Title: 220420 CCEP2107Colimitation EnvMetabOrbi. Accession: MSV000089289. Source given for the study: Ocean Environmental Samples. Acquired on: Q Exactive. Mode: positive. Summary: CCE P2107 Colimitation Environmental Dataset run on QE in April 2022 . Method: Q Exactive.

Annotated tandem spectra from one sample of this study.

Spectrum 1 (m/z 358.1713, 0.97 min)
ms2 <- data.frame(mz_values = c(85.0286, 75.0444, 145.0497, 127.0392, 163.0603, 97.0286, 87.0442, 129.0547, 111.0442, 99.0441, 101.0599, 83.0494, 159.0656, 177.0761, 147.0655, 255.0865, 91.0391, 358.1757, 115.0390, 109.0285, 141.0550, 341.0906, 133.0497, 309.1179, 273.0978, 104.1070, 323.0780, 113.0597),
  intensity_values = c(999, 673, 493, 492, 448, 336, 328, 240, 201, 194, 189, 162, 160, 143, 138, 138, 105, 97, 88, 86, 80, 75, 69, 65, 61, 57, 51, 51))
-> C13H28NO10+; most likely C13H24O10 as [M+NH4]+. No structure assigned. Estimated probability 0.99.
Peak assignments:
309.1179 = C12H21O9+ (CH7NO lost)
273.0978 = C12H17O7+ (CH11NO3 lost)
255.0865 = C12H15O6+
177.0761 = C7H13O5+
163.0603 = C6H11O5+
159.0656 = C7H11O4+
147.0655 = C6H11O4+
145.0497 = C6H9O4+
141.0550 = C7H9O3+
133.0497 = C5H9O4+
129.0547 = C6H9O3+
127.0392 = C6H7O3+
115.0390 = C5H7O3+
113.0597 = C6H9O2+
111.0442 = C6H7O2+
109.0285 = C6H5O2+
101.0599 = C5H9O2+
99.0441 = C5H7O2+
97.0286 = C5H5O2+
91.0391 = C3H7O3+
87.0442 = C4H7O2+
85.0286 = C4H5O2+
83.0494 = C5H7O+
75.0444 = C3H7O2+

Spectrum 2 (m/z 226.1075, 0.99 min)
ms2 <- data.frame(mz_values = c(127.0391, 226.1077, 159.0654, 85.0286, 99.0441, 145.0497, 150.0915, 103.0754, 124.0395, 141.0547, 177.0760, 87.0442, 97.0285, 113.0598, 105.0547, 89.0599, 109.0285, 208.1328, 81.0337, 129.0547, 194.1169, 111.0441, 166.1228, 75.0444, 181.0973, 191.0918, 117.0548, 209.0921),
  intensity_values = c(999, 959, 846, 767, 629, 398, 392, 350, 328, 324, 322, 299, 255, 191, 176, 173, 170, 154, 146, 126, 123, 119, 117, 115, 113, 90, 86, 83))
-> Ion C11H16NO4+; neutral C11H15NO4, RDBE 5; structure open.
Peak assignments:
226.1077 = precursor
159.0654 = C7H11O4+ (C4H5N lost)
150.0915 = C9H12NO+ (C2H4O3 lost)
145.0497 = C6H9O4+ (C5H7N lost)
141.0547 = C7H9O3+ (C4H7NO lost)
129.0547 = C6H9O3+ (C5H7NO lost)
127.0391 = C6H7O3+ (C5H9NO lost)
124.0395 = C6H6NO2+
117.0548 = C5H9O3+
113.0598 = C6H9O2+
111.0441 = C6H7O2+
109.0285 = C6H5O2+
105.0547 = C4H9O3+
103.0754 = C5H11O2+
99.0441 = C5H7O2+
97.0285 = C5H5O2+
89.0599 = C4H9O2+
87.0442 = C4H7O2+
85.0286 = C4H5O2+
81.0337 = C5H5O+
75.0444 = C3H7O2+

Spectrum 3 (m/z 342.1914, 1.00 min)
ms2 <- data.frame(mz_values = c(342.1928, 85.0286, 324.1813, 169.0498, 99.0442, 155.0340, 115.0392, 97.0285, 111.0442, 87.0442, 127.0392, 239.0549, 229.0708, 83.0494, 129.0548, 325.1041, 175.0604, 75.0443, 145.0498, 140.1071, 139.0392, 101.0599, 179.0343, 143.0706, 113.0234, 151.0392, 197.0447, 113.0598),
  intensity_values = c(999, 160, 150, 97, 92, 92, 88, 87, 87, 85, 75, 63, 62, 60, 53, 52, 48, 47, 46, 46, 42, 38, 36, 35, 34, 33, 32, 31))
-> Ion formula C17H28NO6+; adduct and structure open. Estimated probability 1.00.
Peak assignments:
342.1928 = precursor
324.1813 = C17H26NO5+ (H2O lost)
229.0708 = C10H13O6+
197.0447 = C9H9O5+
179.0343 = C9H7O4+
175.0604 = C7H11O5+
169.0498 = C8H9O4+
155.0340 = C7H7O4+
151.0392 = C8H7O3+
145.0498 = C6H9O4+
143.0706 = C7H11O3+
140.1071 = C8H14NO+
139.0392 = C7H7O3+
129.0548 = C6H9O3+
127.0392 = C6H7O3+
115.0392 = C5H7O3+
113.0598 = C6H9O2+
113.0234 = C5H5O3+
111.0442 = C6H7O2+
101.0599 = C5H9O2+
99.0442 = C5H7O2+
97.0285 = C5H5O2+
87.0442 = C4H7O2+
85.0286 = C4H5O2+
83.0494 = C5H7O+
75.0443 = C3H7O2+
